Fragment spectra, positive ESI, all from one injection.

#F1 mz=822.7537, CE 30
m=549.4865 i=999 C35H65O4+, m=95.0854 i=793 C7H11+, m=81.0697 i=598 C6H9+, m=551.5015 i=596 C35H67O4+, m=109.1007 i=495 C8H13+,
m=535.4727 i=490 C34H63O4+, m=563.5001 i=451 C36H67O4+, m=83.0853 i=446 C6H11+, m=71.0854 i=434 C5H11+, m=97.1008 i=401 C7H13+,
m=69.0697 i=391 C5H9+, m=57.0700 i=360 C4H9+, m=67.0541 i=295 C5H7+, m=85.1008 i=283 C6H13+, m=123.1163 i=282 C9H15+,
m=121.1007 i=212 C9H13+, m=135.1163 i=201 C10H15+, m=111.1165 i=187 C8H15+, m=137.1322 i=156 C10H17+, m=523.4684 i=147,
m=577.5196 i=135 C37H69O4+, m=537.4856 i=134 C34H65O4+, m=237.2212 i=91 C16H29O+, m=93.0697 i=71 C7H9+, m=149.1328 i=65 C11H17+,
m=239.2348 i=58, m=79.0543 i=57 C6H7+, m=107.0853 i=57 C8H11+, m=151.1481 i=54 C11H19+, m=219.2105 i=49 C16H27+,
m=61.0543 i=45, m=92.0068 i=44, m=225.2213 i=40 C15H29O+, m=313.2724 i=39, m=111.0805 i=32,
m=125.1324 i=32
Call: triacylglycerol; TG 48:1; C51H96O6; [M+NH4]+. RT = 25.3 min

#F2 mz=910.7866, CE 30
m=565.5198 i=999 C39H67NO+•, m=81.0694 i=800 C6H9+, m=95.0853 i=799 C7H11+, m=109.1007 i=730 C8H13+, m=71.0854 i=653 C5H11+,
m=83.0854 i=548 C6H11+, m=93.0693 i=460 C7H9+, m=69.0697 i=452 C5H9+, m=131.0856 i=445 C10H11+, m=67.0542 i=414 C5H7+,
m=563.5010 i=400 C36H67O4+, m=91.0542 i=371 C7H7+, m=327.2878 i=361 C20H39O3+, m=85.1008 i=353 C6H13+, m=637.5109 i=349,
m=121.1009 i=329 C9H13+, m=135.1164 i=294 C10H15+, m=119.0851 i=293 C9H11+, m=623.4969 i=293, m=92.0116 i=270,
m=97.1008 i=265 C7H13+, m=133.1009 i=264 C10H13+, m=105.0695 i=264 C8H9+, m=591.5281 i=244, m=111.1167 i=234 C8H15+,
m=123.1167 i=228 C9H15+, m=107.0862 i=225 C8H11+, m=79.0540 i=211 C6H7+, m=145.1010 i=204 C11H13+, m=201.1633 i=192 C15H21+,
m=440.9181 i=173, m=189.1635 i=154 C14H21+, m=138.8183 i=154, m=183.1168 i=138 C14H15+, m=68.9455 i=122,
m=75.0820 i=117
Call: Ion formula C58H104NO6+; adduct and structure open. Class: Glycerolipids. Estimated probability 1.00. RT = 25.2 min

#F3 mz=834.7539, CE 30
m=563.5028 i=999 C36H67O4+, m=95.0853 i=786 C7H11+, m=81.0696 i=701 C6H9+, m=561.4865 i=619 C36H65O4+, m=83.0853 i=518 C6H11+,
m=549.4866 i=510 C35H65O4+, m=109.1008 i=482 C8H13+, m=121.1008 i=407 C9H13+, m=69.0696 i=389 C5H9+, m=97.1010 i=381 C7H13+,
m=575.5009 i=355 C37H67O4+, m=67.0542 i=346 C5H7+, m=71.0853 i=339 C5H11+, m=535.4698 i=315 C34H63O4+, m=85.1009 i=280 C6H13+,
m=123.1166 i=277 C9H15+, m=135.1161 i=268 C10H15+, m=537.4885 i=257, m=547.4695 i=194 C35H63O4+, m=111.1166 i=168 C8H15+,
m=93.0695 i=160 C7H9+, m=237.2207 i=130 C16H29O+, m=577.5164 i=124 C37H69O4+, m=149.1328 i=120 C11H17+, m=92.0089 i=118,
m=137.1324 i=117 C10H17+, m=107.0854 i=93 C8H11+, m=239.2374 i=87, m=79.0540 i=80 C6H7+, m=313.2724 i=79 C19H37O3+,
m=111.0803 i=70 C7H11O+, m=219.2106 i=70 C16H27+, m=311.2576 i=58 C19H35O3+, m=565.5145 i=55, m=325.2780 i=50,
m=163.1479 i=50 C12H19+
Call: [M+NH4]+ of TG 49:2, C52H96O6 (rule-based lipid annotation). RT = 25.3 min

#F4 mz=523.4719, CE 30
m=71.0854 i=999 C5H11+, m=57.0700 i=957 C4H9+, m=95.0854 i=882 C7H11+, m=523.4700 i=882 C33H63O4+ (precursor), m=85.1008 i=631 C6H13+,
m=81.0698 i=560 C6H9+, m=109.1007 i=481 C8H13+, m=67.0541 i=358 C5H7+, m=69.0696 i=346 C5H9+, m=83.0852 i=336 C6H11+,
m=97.1009 i=252 C7H13+, m=123.1164 i=237 C9H15+, m=211.2055 i=184 C14H27O+, m=92.0092 i=147, m=137.1322 i=134 C10H17+,
m=111.1171 i=128 C8H15+, m=55.0544 i=83 C4H7+, m=239.2359 i=83 C16H31O+, m=225.2199 i=78 C15H29O+, m=500.5343 i=70,
m=174.0882 i=60, m=123.9536 i=55, m=167.8111 i=55, m=214.9238 i=52, m=94.1225 i=51,
m=158.1389 i=50, m=53.9493 i=43
Call: Ion formula C33H63O4+; adduct and structure open. Class: Glycerolipids. Estimated probability 1.00. RT = 25.3 min

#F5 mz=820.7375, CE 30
m=549.4855 i=999 C35H65O4+, m=547.4694 i=559 C35H63O4+, m=95.0854 i=272 C7H11+, m=81.0696 i=234 C6H9+, m=83.0853 i=179 C6H11+,
m=69.0697 i=152 C5H9+, m=109.1009 i=143 C8H13+, m=71.0853 i=133 C5H11+, m=135.1162 i=132 C10H15+, m=551.5013 i=132 C35H67O4+,
m=97.1007 i=129 C7H13+, m=237.2214 i=126 C16H29O+, m=67.0542 i=120 C5H7+, m=57.0700 i=117 C4H9+, m=121.1005 i=115 C9H13+,
m=123.1165 i=95 C9H15+, m=85.1008 i=91 C6H13+, m=137.1321 i=67 C10H17+, m=239.2366 i=65 C16H31O+, m=111.1166 i=57 C8H15+,
m=521.4525 i=53, m=575.5016 i=49 C37H67O4+, m=149.1324 i=47 C11H17+, m=219.2094 i=46 C16H27+, m=61.0546 i=43,
m=535.4743 i=38, m=107.0850 i=36, m=93.0697 i=36, m=313.2726 i=32, m=311.2581 i=30
Call: triacylglycerol; TG 48:2; C51H94O6; [M+NH4]+. RT = 25.2 min

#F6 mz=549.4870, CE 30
m=95.0854 i=999 C7H11+, m=549.4865 i=919 C35H65O4+ (precursor), m=81.0697 i=836 C6H9+, m=57.0700 i=694 C4H9+, m=83.0853 i=667 C6H11+,
m=69.0697 i=638 C5H9+, m=109.1007 i=605 C8H13+, m=71.0854 i=524 C5H11+, m=67.0541 i=458 C5H7+, m=97.1008 i=407 C7H13+,
m=85.1008 i=314 C6H13+, m=123.1163 i=307 C9H15+, m=55.0544 i=302 C4H7+, m=135.1164 i=294 C10H15+, m=121.1007 i=284 C9H13+,
m=137.1321 i=196 C10H17+, m=93.0698 i=180 C7H9+, m=111.1167 i=165 C8H15+, m=107.0853 i=134 C8H11+, m=149.1322 i=128 C11H17+,
m=237.2203 i=120 C16H29O+, m=79.0538 i=100 C6H7+, m=219.2105 i=93 C16H27+, m=92.0110 i=65, m=125.1320 i=49 C9H17+,
m=239.2359 i=48 C16H31O+, m=163.1486 i=43 C12H19+, m=85.0648 i=40, m=61.0542 i=38, m=313.2711 i=34,
m=127.8537 i=32, m=185.8864 i=32
Call: Ion formula C35H65O4+; adduct and structure open. Class: Glycerolipids. Estimated probability 1.00. RT = 25.3 min

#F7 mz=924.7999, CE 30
m=95.0854 i=999 C7H11+, m=81.0696 i=947 C6H9+, m=603.5339 i=859 C39H71O4+, m=67.0543 i=707 C5H7+, m=121.1005 i=692 C9H13+,
m=109.1009 i=666 C8H13+, m=339.2890 i=591 C21H39O3+, m=93.0700 i=540 C7H9+, m=69.0697 i=498 C5H9+, m=83.0855 i=492 C6H11+,
m=119.0853 i=426 C9H11+, m=135.1167 i=401 C10H15+, m=577.5200 i=399 C40H67NO+•, m=203.1794 i=390 C15H23+, m=91.0539 i=378 C7H7+,
m=133.1008 i=356 C10H13+, m=625.5145 i=323, m=92.0115 i=318, m=97.1009 i=306 C7H13+, m=117.0699 i=291 C9H9+,
m=107.0853 i=284 C8H11+, m=265.2514 i=271 C18H33O+, m=145.1009 i=248 C11H13+, m=147.1170 i=242 C11H15+, m=549.4846 i=235 C35H65O4+,
m=105.0695 i=230 C8H9+, m=131.0851 i=227 C10H11+, m=149.1320 i=217 C11H17+, m=111.1167 i=215 C8H15+, m=173.1316 i=211 C13H17+,
m=269.2257 i=198 C20H29+, m=71.0854 i=190 C5H11+, m=85.1009 i=178 C6H13+, m=123.1168 i=175 C9H15+, m=79.0541 i=163 C6H7+,
m=651.5290 i=136
Call: Ion formula C59H106NO6+; adduct and structure open. Class: Glycerolipids. Estimated probability 1.00. RT = 25.2 min

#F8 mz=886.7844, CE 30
m=95.0853 i=999 C7H11+, m=81.0696 i=942 C6H9+, m=121.1006 i=688 C9H13+, m=109.1007 i=667 C8H13+, m=563.4985 i=666,
m=67.0541 i=569 C5H7+, m=83.0853 i=550 C6H11+, m=69.0697 i=528 C5H9+, m=135.1162 i=490 C10H15+, m=97.1008 i=489 C7H13+,
m=93.0695 i=482 C7H9+, m=589.5191 i=466 C38H69O4+, m=587.5045 i=380, m=71.0853 i=372 C5H11+, m=107.0853 i=340 C8H11+,
m=123.1163 i=317 C9H15+, m=79.0540 i=252 C6H7+, m=615.5335 i=240 C40H71O4+, m=601.5178 i=235 C39H69O4+, m=149.1321 i=204 C11H17+,
m=85.1009 i=185 C6H13+, m=163.1474 i=181 C12H19+, m=137.1324 i=175 C10H17+, m=599.5030 i=169 C39H67O4+, m=575.4993 i=162,
m=327.2873 i=161 C20H39O3+, m=613.5117 i=147, m=111.1167 i=139 C8H15+, m=311.2577 i=139 C19H35O3+, m=339.2886 i=132 C21H39O3+,
m=91.0539 i=132 C7H7+, m=271.2415 i=129 C20H31+, m=591.5283 i=117, m=289.2505 i=114, m=119.0853 i=112 C9H11+,
m=133.1012 i=112 C10H13+
Call: Ion C56H104NO6+, likely [M+NH4]+ of C56H100O6; structure open. Estimated probability 0.91. RT = 25.3 min

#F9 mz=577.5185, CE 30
m=95.0854 i=999 C7H11+, m=577.5171 i=966 C37H69O4+ (precursor), m=81.0697 i=840 C6H9+, m=83.0854 i=727 C6H11+, m=109.1007 i=659 C8H13+,
m=97.1008 i=559 C7H13+, m=69.0697 i=546 C5H9+, m=71.0854 i=528 C5H11+, m=57.0700 i=518 C4H9+, m=67.0543 i=488 C5H7+,
m=135.1161 i=287 C10H15+, m=55.0544 i=269 C4H7+, m=123.1161 i=247 C9H15+, m=121.1006 i=239 C9H13+, m=85.1010 i=229 C6H13+,
m=111.1167 i=148 C8H15+, m=93.0694 i=145 C7H9+, m=92.0113 i=128, m=107.0853 i=105 C8H11+, m=137.1324 i=101 C10H17+,
m=79.0540 i=91 C6H7+, m=149.1322 i=88 C11H17+, m=151.1482 i=79 C11H19+, m=265.2524 i=75 C18H33O+, m=251.2362 i=55 C17H31O+,
m=85.0647 i=45 C5H9O+, m=177.1628 i=40, m=271.7705 i=39, m=65.0382 i=38, m=560.3943 i=37,
m=169.8724 i=35, m=448.6663 i=35, m=348.9527 i=35, m=163.1484 i=34, m=69.0312 i=33,
m=120.9093 i=32
Call: Ion formula C37H69O4+; adduct and structure open. Class: Glycerolipids. Estimated probability 1.00. RT = 25.3 min

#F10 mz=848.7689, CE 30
m=577.5184 i=999 C37H69O4+, m=95.0854 i=742 C7H11+, m=549.4863 i=730 C35H65O4+, m=575.5025 i=719 C37H67O4+, m=81.0696 i=663 C6H9+,
m=69.0697 i=568 C5H9+, m=83.0853 i=556 C6H11+, m=563.4999 i=457 C36H67O4+, m=97.1008 i=418 C7H13+, m=109.1007 i=417 C8H13+,
m=67.0541 i=388 C5H7+, m=561.4863 i=361 C36H65O4+, m=121.1007 i=359 C9H13+, m=135.1163 i=301 C10H15+, m=123.1162 i=252 C9H15+,
m=71.0854 i=241 C5H11+, m=111.1167 i=215 C8H15+, m=237.2202 i=169 C16H29O+, m=85.1009 i=163 C6H13+, m=149.1320 i=154 C11H17+,
m=93.0697 i=146 C7H9+, m=137.1321 i=125 C10H17+, m=107.0852 i=120 C8H11+, m=265.2522 i=85 C18H33O+, m=251.2363 i=76 C17H31O+,
m=151.1476 i=74 C11H19+, m=219.2103 i=63 C16H27+, m=79.0541 i=61 C6H7+, m=163.1471 i=60 C12H19+, m=85.0644 i=50 C5H9O+,
m=165.1634 i=50 C12H21+, m=125.1320 i=49 C9H17+, m=153.1270 i=47 C10H17O+, m=111.0801 i=42 C7H11O+, m=589.5179 i=42 C38H69O4+,
m=92.0119 i=41
Call: [M+NH4]+ of TG 50:2, C53H98O6 (rule-based lipid annotation). RT = 25.3 min

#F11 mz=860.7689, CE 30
m=95.0853 i=999 C7H11+, m=81.0696 i=972 C6H9+, m=563.4995 i=913, m=109.1007 i=586 C8H13+, m=589.5165 i=532 C38H69O4+,
m=575.5016 i=520 C37H67O4+, m=67.0541 i=518 C5H7+, m=561.4866 i=484 C36H65O4+, m=83.0854 i=475 C6H11+, m=121.1007 i=439 C9H13+,
m=69.0698 i=437 C5H9+, m=135.1165 i=404 C10H15+, m=97.1008 i=395 C7H13+, m=587.5030 i=360 C38H67O4+, m=71.0854 i=332 C5H11+,
m=123.1160 i=277 C9H15+, m=573.4835 i=238, m=107.0853 i=230 C8H11+, m=93.0697 i=211 C7H9+, m=149.1322 i=206 C11H17+,
m=85.1008 i=202 C6H13+, m=601.5175 i=193 C39H69O4+, m=549.4887 i=162, m=137.1324 i=155 C10H17+, m=111.1165 i=148 C8H15+,
m=79.0540 i=136 C6H7+, m=92.0085 i=124, m=311.2579 i=116 C19H35O3+, m=163.1484 i=113 C12H19+, m=313.2725 i=112 C19H37O3+,
m=325.2711 i=108, m=237.2216 i=103 C16H29O+, m=151.1479 i=101 C11H19+, m=339.2887 i=89 C21H39O3+, m=97.0645 i=83 C6H9O+,
m=263.2365 i=80 C18H31O+
Call: triacylglycerol; TG 51:3; C54H98O6; [M+NH4]+. RT = 25.3 min

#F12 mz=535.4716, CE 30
m=535.4731 i=999 C34H63O4+ (precursor), m=57.0700 i=940 C4H9+, m=95.0855 i=932 C7H11+, m=71.0854 i=717 C5H11+, m=81.0697 i=685 C6H9+,
m=69.0697 i=614 C5H9+, m=109.1010 i=561 C8H13+, m=85.1009 i=504 C6H13+, m=83.0853 i=497 C6H11+, m=97.1008 i=444 C7H13+,
m=67.0541 i=440 C5H7+, m=121.1007 i=368 C9H13+, m=135.1162 i=287 C10H15+, m=55.0543 i=281 C4H7+, m=123.1164 i=209 C9H15+,
m=237.2217 i=149, m=137.1323 i=143 C10H17+, m=149.1323 i=143 C11H17+, m=111.1168 i=127 C8H15+, m=93.0694 i=127 C7H9+,
m=79.0539 i=119 C6H7+, m=225.2213 i=112 C15H29O+, m=92.0085 i=110, m=107.0853 i=103 C8H11+, m=88.1120 i=96,
m=57.0334 i=90 C3H5O+, m=219.2104 i=67 C16H27+, m=71.0524 i=61, m=355.3294 i=58, m=151.1473 i=56 C11H19+,
m=139.1112 i=50 C9H15O+, m=317.9120 i=44, m=107.0045 i=39, m=99.1167 i=38 C7H15+, m=51.8996 i=32
Call: Ion formula C34H63O4+; adduct and structure open. Class: Glycerolipids. Estimated probability 1.00. RT = 25.3 min

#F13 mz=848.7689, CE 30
m=577.5168 i=999 C37H69O4+, m=95.0852 i=778 C7H11+, m=549.4867 i=744 C35H65O4+, m=81.0698 i=675 C6H9+, m=575.5030 i=599 C37H67O4+,
m=83.0852 i=533 C6H11+, m=97.1009 i=505 C7H13+, m=69.0697 i=468 C5H9+, m=563.5027 i=434 C36H67O4+, m=109.1009 i=415 C8H13+,
m=561.4840 i=383, m=135.1166 i=378 C10H15+, m=121.1008 i=370 C9H13+, m=67.0542 i=333 C5H7+, m=71.0854 i=206 C5H11+,
m=123.1163 i=206 C9H15+, m=111.1166 i=178 C8H15+, m=149.1321 i=150 C11H17+, m=237.2202 i=144 C16H29O+, m=85.1012 i=136 C6H13+,
m=107.0847 i=126 C8H11+, m=93.0698 i=124 C7H9+, m=137.1329 i=103 C10H17+, m=265.2530 i=100, m=79.0543 i=77 C6H7+,
m=547.4739 i=66, m=92.0075 i=64, m=163.1485 i=64 C12H19+, m=151.1482 i=60 C11H19+, m=603.5381 i=51,
m=99.0806 i=50 C6H11O+, m=111.0802 i=48 C7H11O+, m=247.2431 i=46, m=327.2902 i=45, m=92.0132 i=44,
m=589.5198 i=44
Call: Lipid: TG 50:2 (C53H98O6, [M+NH4]+). RT = 25.4 min

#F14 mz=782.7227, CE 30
m=509.4567 i=999 C32H61O4+, m=523.4702 i=931 C33H63O4+, m=537.4883 i=729 C34H65O4+, m=57.0700 i=692 C4H9+, m=71.0854 i=653 C5H11+,
m=95.0854 i=640 C7H11+, m=81.0697 i=410 C6H9+, m=85.1008 i=389 C6H13+, m=109.1007 i=381 C8H13+, m=83.0854 i=259 C6H11+,
m=123.1162 i=211 C9H15+, m=67.0541 i=188 C5H7+, m=97.1009 i=180 C7H13+, m=69.0698 i=178 C5H9+, m=211.2060 i=163 C14H27O+,
m=239.2367 i=140 C16H31O+, m=225.2198 i=135 C15H29O+, m=551.5024 i=117 C35H67O4+, m=92.0089 i=102, m=111.1167 i=97 C8H15+,
m=137.1323 i=96 C10H17+, m=495.4394 i=59 C31H59O4+, m=125.1325 i=41 C9H17+, m=509.3839 i=40, m=55.0544 i=34,
m=99.1163 i=33, m=523.5508 i=33
Call: triacylglycerol; TG 45:0; C48H92O6; [M+NH4]+. RT = 25.3 min

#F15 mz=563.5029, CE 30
m=95.0854 i=999 C7H11+, m=81.0697 i=960 C6H9+, m=563.4987 i=856 C36H67O4+ (precursor), m=69.0697 i=621 C5H9+, m=83.0853 i=607 C6H11+,
m=57.0700 i=584 C4H9+, m=97.1008 i=501 C7H13+, m=109.1007 i=500 C8H13+, m=67.0541 i=472 C5H7+, m=71.0854 i=436 C5H11+,
m=85.1009 i=316 C6H13+, m=121.1006 i=316 C9H13+, m=135.1161 i=278 C10H15+, m=55.0544 i=263 C4H7+, m=123.1166 i=255 C9H15+,
m=111.1166 i=201 C8H15+, m=93.0697 i=156 C7H9+, m=107.0853 i=127 C8H11+, m=149.1322 i=112 C11H17+, m=137.1323 i=100 C10H17+,
m=79.0538 i=98 C6H7+, m=92.0098 i=77, m=237.2205 i=75 C16H29O+, m=85.0646 i=69 C5H9O+, m=163.1477 i=66 C12H19+,
m=151.1475 i=52 C11H19+, m=71.0492 i=49 C4H7O+, m=219.2105 i=42 C16H27+, m=111.0803 i=39, m=280.7883 i=35,
m=374.2563 i=34, m=249.9067 i=34, m=253.2533 i=34, m=277.1881 i=34, m=125.1327 i=33,
m=252.8071 i=33
Call: Ion formula C36H67O4+; adduct and structure open. Class: Glycerolipids. Estimated probability 0.99. RT = 25.3 min

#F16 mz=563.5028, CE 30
m=95.0854 i=999 C7H11+, m=81.0697 i=819 C6H9+, m=563.5000 i=818 C36H67O4+ (precursor), m=57.0700 i=797 C4H9+, m=83.0853 i=667 C6H11+,
m=71.0854 i=659 C5H11+, m=69.0697 i=601 C5H9+, m=109.1008 i=495 C8H13+, m=97.1009 i=465 C7H13+, m=67.0541 i=415 C5H7+,
m=85.1009 i=393 C6H13+, m=121.1007 i=326 C9H13+, m=135.1160 i=288 C10H15+, m=55.0545 i=280 C4H7+, m=111.1166 i=191 C8H15+,
m=123.1163 i=183 C9H15+, m=93.0699 i=174 C7H9+, m=79.0538 i=121 C6H7+, m=107.0852 i=121 C8H11+, m=137.1329 i=112 C10H17+,
m=149.1322 i=103 C11H17+, m=92.0109 i=91, m=151.1474 i=75 C11H19+, m=265.2527 i=61 C18H33O+, m=239.2348 i=56,
m=251.2368 i=54 C17H31O+, m=237.2193 i=53, m=85.0645 i=47 C5H9O+, m=355.1570 i=47, m=125.1326 i=45 C9H17+,
m=191.0853 i=43, m=271.2527 i=39, m=110.9576 i=39, m=99.0807 i=39
Call: Ion formula C36H67O4+; adduct and structure open. Class: Glycerolipids. Estimated probability 0.99. RT = 25.2 min

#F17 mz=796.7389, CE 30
m=523.4702 i=999 C33H63O4+, m=95.0854 i=509 C7H11+, m=551.5020 i=493 C35H67O4+, m=537.4880 i=477 C34H65O4+, m=509.4567 i=446 C32H61O4+,
m=71.0854 i=384 C5H11+, m=57.0700 i=378 C4H9+, m=109.1007 i=364 C8H13+, m=81.0696 i=339 C6H9+, m=83.0854 i=311 C6H11+,
m=85.1008 i=258 C6H13+, m=97.1008 i=216 C7H13+, m=69.0697 i=203 C5H9+, m=123.1162 i=194 C9H15+, m=111.1166 i=145 C8H15+,
m=67.0541 i=137 C5H7+, m=137.1323 i=111 C10H17+, m=565.5201 i=89, m=211.2058 i=56 C14H27O+, m=151.1480 i=39,
m=239.2361 i=36, m=579.5341 i=35, m=165.1635 i=32, m=125.1320 i=31
Call: triacylglycerol; TG 46:0; C49H94O6; [M+NH4]+. RT = 25.2 min

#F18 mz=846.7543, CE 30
m=95.0854 i=999 C7H11+, m=551.5026 i=808 C35H67O4+, m=81.0697 i=700 C6H9+, m=71.0853 i=668 C5H11+, m=313.2727 i=513 C19H37O3+,
m=93.0695 i=483 C7H9+, m=67.0541 i=452 C5H7+, m=575.5013 i=442 C37H67O4+, m=121.1007 i=437 C9H13+, m=85.1008 i=387 C6H13+,
m=109.1008 i=384 C8H13+, m=83.0853 i=383 C6H11+, m=573.4856 i=380 C37H65O4+, m=107.0851 i=335 C8H11+, m=97.1008 i=309 C7H13+,
m=69.0697 i=300 C5H9+, m=577.5142 i=295, m=547.4684 i=264, m=79.0538 i=252 C6H7+, m=523.4718 i=249 C33H63O4+,
m=123.1163 i=247 C9H15+, m=243.2093 i=218 C18H27+, m=135.1169 i=213 C10H15+, m=177.1637 i=207 C13H21+, m=239.2362 i=179 C16H31O+,
m=159.1164 i=141 C12H15+, m=261.2210 i=140 C18H29O+, m=131.0857 i=138 C10H11+, m=145.1007 i=132 C11H13+, m=91.0538 i=124 C7H7+,
m=149.1329 i=123 C11H17+, m=111.1167 i=120 C8H15+, m=173.1316 i=118 C13H17+, m=163.1478 i=105 C12H19+, m=137.1323 i=94 C10H17+,
m=549.4843 i=92 C35H65O4+
Call: triacylglycerol; TG 50:3; C53H96O6; [M+NH4]+. RT = 25.3 min

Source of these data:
Sample origin: Mus musculus
Acquired on: Thermo Q Exactive Orbitrap
Preparation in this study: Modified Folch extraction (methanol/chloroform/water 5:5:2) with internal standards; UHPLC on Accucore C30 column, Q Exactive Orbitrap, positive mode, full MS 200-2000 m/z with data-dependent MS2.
Time: 96 h
Material: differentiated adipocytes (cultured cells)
Dose: 100 uM
Genotype: wild type
Strain: 3T3-L1
Treatment: branched-chain fatty acid mix (iso-FA 16:0, iso-FA 17:0, anteiso-FA 17:0)
Study: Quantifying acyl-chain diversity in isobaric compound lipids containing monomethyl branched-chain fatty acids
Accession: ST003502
